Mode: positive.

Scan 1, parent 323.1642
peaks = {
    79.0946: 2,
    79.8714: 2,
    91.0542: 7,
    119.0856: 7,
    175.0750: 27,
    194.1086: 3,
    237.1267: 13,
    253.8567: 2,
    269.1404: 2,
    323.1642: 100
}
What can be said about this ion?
The ion is C21H23O3+. (p = 0.99). It comes off at 17.7 min.
Peaks:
m/z 91.0542 C7H7+
m/z 119.0856 C9H11+
m/z 175.0750 C11H11O2+ (loss of C10H12O)
m/z 194.1086 C15H14+•
m/z 323.1642 C21H23O3+ (precursor)

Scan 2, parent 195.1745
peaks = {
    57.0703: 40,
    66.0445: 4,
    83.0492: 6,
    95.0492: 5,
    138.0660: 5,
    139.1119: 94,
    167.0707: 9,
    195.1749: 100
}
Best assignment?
The ion is C13H23O+. (p = 0.95). It comes off at 18.4 min.
Peaks:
m/z 57.0703 C4H9+ (loss of C9H14O)
m/z 83.0492 C5H7O+ (loss of C8H16)
m/z 95.0492 C6H7O+ (loss of C7H16)
m/z 139.1119 C9H15O+ (loss of C4H8)
m/z 195.1749 C13H23O+ (precursor)

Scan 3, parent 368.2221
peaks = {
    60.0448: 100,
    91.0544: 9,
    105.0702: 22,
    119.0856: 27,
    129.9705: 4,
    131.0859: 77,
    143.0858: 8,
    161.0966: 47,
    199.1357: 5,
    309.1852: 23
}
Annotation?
The ion is C23H30NO3+. (p = 1.00). It comes off at 18.4 min.
Peaks:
m/z 60.0448 C2H6NO+
m/z 91.0544 C7H7+
m/z 105.0702 C8H9+
m/z 119.0856 C9H11+
m/z 131.0859 C10H11+
m/z 143.0858 C11H11+
m/z 161.0966 C11H13O+
m/z 309.1852 C21H25O2+ (loss of C2H5NO)

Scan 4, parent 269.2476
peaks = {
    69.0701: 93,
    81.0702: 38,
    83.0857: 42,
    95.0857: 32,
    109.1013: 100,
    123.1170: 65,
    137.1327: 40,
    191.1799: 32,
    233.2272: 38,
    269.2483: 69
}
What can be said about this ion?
C17H33O2+; most likely C17H32O2 as [M+H]+. No structure assigned. (p = 0.86). It comes off at 18.7 min.
Candidates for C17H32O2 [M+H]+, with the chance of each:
CC(O)CC1C(C)(O)CCC2C(C)(C)CCCC21C: 0.16
other: 0.84
Peaks:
m/z 69.0701 C5H9+
m/z 81.0702 C6H9+ (loss of C11H24O2)
m/z 83.0857 C6H11+ (loss of C11H22O2)
m/z 95.0857 C7H11+ (loss of C10H22O2)
m/z 109.1013 C8H13+ (loss of C9H20O2)
m/z 123.1170 C9H15+ (loss of C8H18O2)
m/z 137.1327 C10H17+ (loss of C7H16O2)
m/z 191.1799 C14H23+ (loss of C3H10O2)
m/z 233.2272 C17H29+ (loss of 2 H2O)
m/z 269.2483 C17H33O2+ (precursor)

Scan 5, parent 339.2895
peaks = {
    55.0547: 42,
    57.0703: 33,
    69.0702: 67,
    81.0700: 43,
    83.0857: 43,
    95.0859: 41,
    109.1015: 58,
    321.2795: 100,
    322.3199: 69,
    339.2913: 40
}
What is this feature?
The ion is C21H39O3+. (p = 1.00). It comes off at 19.1 min.
Peaks:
m/z 55.0547 C4H7+
m/z 57.0703 C4H9+
m/z 69.0702 C5H9+
m/z 81.0700 C6H9+
m/z 83.0857 C6H11+
m/z 95.0859 C7H11+
m/z 109.1015 C8H13+
m/z 321.2795 C21H37O2+ (loss of H2O)
m/z 339.2913 C21H39O3+ (precursor)

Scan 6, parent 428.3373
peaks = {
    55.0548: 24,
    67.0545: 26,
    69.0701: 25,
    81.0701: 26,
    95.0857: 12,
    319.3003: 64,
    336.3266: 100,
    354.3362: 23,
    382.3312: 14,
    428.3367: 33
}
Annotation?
The ion is C24H46NO5+. (p = 0.93). It comes off at 19.1 min.
Peaks:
m/z 55.0548 C4H7+
m/z 67.0545 C5H7+
m/z 69.0701 C5H9+
m/z 81.0701 C6H9+
m/z 95.0857 C7H11+
m/z 319.3003 C22H39O+ (loss of C2H7NO4)
m/z 336.3266 C22H42NO+ (loss of C2H4O4)
m/z 382.3312 C23H44NO3+ (loss of CH2O2)
m/z 428.3367 C24H46NO5+ (precursor)

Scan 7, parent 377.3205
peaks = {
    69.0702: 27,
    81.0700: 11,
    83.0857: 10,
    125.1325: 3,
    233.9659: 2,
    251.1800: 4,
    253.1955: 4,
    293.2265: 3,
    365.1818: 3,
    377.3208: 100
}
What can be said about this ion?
The ion is C28H41+. (p = 0.96). It comes off at 19.1 min.
Peaks:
m/z 69.0702 C5H9+
m/z 81.0700 C6H9+
m/z 83.0857 C6H11+
m/z 125.1325 C9H17+
m/z 251.1800 C19H23+ (loss of C9H18)
m/z 253.1955 C19H25+ (loss of C9H16)
m/z 293.2265 C22H29+ (loss of C6H12)
m/z 377.3208 C28H41+ (precursor)

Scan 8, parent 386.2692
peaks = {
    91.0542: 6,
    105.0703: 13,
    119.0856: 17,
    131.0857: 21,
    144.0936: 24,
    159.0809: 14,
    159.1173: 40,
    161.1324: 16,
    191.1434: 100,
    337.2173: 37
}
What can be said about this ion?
C24H36NO3+; most likely C24H32O3 as [M+NH4]+. No structure assigned. (p = 0.95). It comes off at 19.2 min.
Peaks:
m/z 91.0542 C7H7+
m/z 105.0703 C8H9+
m/z 119.0856 C9H11+
m/z 131.0857 C10H11+
m/z 144.0936 C11H12+•
m/z 159.0809 C11H11O+
m/z 159.1173 C12H15+
m/z 161.1324 C12H17+
m/z 191.1434 C13H19O+ (loss of C11H17NO2)
m/z 337.2173 C23H29O2+ (loss of CH7NO)

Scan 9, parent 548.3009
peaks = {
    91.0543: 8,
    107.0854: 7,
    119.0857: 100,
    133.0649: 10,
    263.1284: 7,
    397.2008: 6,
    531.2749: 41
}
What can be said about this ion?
Tentative composition C33H42NO6+. (p = 0.90). It comes off at 19.6 min.
Peaks:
m/z 91.0543 C7H7+
m/z 107.0854 C8H11+
m/z 119.0857 C9H11+
m/z 133.0649 C9H9O+
m/z 263.1284 C15H19O4+
m/z 397.2008 C24H29O5+ (loss of C9H13NO)
m/z 531.2749 C33H39O6+ (loss of NH3)

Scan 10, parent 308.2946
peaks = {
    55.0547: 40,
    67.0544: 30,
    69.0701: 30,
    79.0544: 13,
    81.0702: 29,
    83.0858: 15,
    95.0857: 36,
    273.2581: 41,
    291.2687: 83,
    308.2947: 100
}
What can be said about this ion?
The ion is C20H38NO+. (p = 0.99). It comes off at 20.2 min.
Peaks:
m/z 55.0547 C4H7+
m/z 67.0544 C5H7+
m/z 69.0701 C5H9+
m/z 79.0544 C6H7+
m/z 81.0702 C6H9+
m/z 83.0858 C6H11+
m/z 95.0857 C7H11+
m/z 273.2581 C20H33+ (loss of H2O + NH3)
m/z 291.2687 C20H35O+ (loss of NH3)
m/z 308.2947 C20H38NO+ (precursor)

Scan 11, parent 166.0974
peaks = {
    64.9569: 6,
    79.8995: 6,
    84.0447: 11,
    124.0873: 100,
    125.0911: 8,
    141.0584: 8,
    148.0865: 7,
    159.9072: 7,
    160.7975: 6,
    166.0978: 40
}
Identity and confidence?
C8H12N3O+; most likely C8H11N3O as [M+H]+. No structure assigned. (p = 0.93). It comes off at 21.3 min.
Peaks:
m/z 84.0447 C4H6NO+ (loss of C4H6N2)
m/z 124.0873 C6H10N3+ (loss of C2H2O)
m/z 148.0865 C8H10N3+ (loss of H2O)
m/z 166.0978 C8H12N3O+ (precursor)

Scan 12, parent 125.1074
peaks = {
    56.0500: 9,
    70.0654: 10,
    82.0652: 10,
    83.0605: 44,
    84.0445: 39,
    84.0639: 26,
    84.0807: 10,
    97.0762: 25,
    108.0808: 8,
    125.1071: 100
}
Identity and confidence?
The ion is C7H13N2+. (p = 0.98). It comes off at 21.4 min.
Peaks:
m/z 56.0500 C3H6N+ (loss of C4H7N)
m/z 70.0654 C4H8N+ (loss of C3H5N)
m/z 82.0652 C5H8N+ (loss of C2H5N)
m/z 83.0605 C4H7N2+ (loss of C3H6)
m/z 84.0807 C5H10N+ (loss of C2H3N)
m/z 97.0762 C5H9N2+ (loss of C2H4)
m/z 108.0808 C7H10N+ (loss of NH3)
m/z 125.1071 C7H13N2+ (precursor)

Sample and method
Organism: Camellia sinensis
Acquired on: Thermo Q-Exactive Focus
Preparation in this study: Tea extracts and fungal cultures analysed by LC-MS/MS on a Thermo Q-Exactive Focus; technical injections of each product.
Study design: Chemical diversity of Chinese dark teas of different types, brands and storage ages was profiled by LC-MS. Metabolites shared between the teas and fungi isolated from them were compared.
Material: dark tea leaves
Project: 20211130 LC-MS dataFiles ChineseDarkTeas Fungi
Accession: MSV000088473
